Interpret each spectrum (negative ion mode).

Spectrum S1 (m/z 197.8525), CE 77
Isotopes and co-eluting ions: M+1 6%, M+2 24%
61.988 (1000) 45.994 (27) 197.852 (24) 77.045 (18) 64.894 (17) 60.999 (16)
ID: No confident match or formula. Elutes at 369 s.

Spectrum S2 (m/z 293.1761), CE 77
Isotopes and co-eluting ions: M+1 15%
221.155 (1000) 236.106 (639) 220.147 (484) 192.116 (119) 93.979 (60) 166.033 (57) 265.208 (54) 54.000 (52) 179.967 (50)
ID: The ion is best explained as C17H25O4-. Elutes at 372 s.
Peak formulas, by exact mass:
192.116 C12H16O2-•
220.147 C14H20O2-•
221.155 C14H21O2- (C3H4O2 lost)
236.106 C13H16O4-•

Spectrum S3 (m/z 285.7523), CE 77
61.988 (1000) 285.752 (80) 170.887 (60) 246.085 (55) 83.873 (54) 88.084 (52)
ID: No annotation. Elutes at 370 s.

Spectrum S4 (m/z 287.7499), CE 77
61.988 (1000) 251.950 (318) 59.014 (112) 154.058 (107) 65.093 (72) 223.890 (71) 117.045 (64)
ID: No annotation. Elutes at 371 s.

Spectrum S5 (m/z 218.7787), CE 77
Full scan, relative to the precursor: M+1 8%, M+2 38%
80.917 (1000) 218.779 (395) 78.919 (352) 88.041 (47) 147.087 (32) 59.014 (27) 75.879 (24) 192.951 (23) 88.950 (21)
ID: Unknown. Elutes at 374 s.

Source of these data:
Organism: Escherichia coli
Instrument: Thermo Orbitrap Exploris 240
Sample: material: bacterial cell pellet; time: 4 h; dose: 4x MIC; strain: clinical isolate
Project: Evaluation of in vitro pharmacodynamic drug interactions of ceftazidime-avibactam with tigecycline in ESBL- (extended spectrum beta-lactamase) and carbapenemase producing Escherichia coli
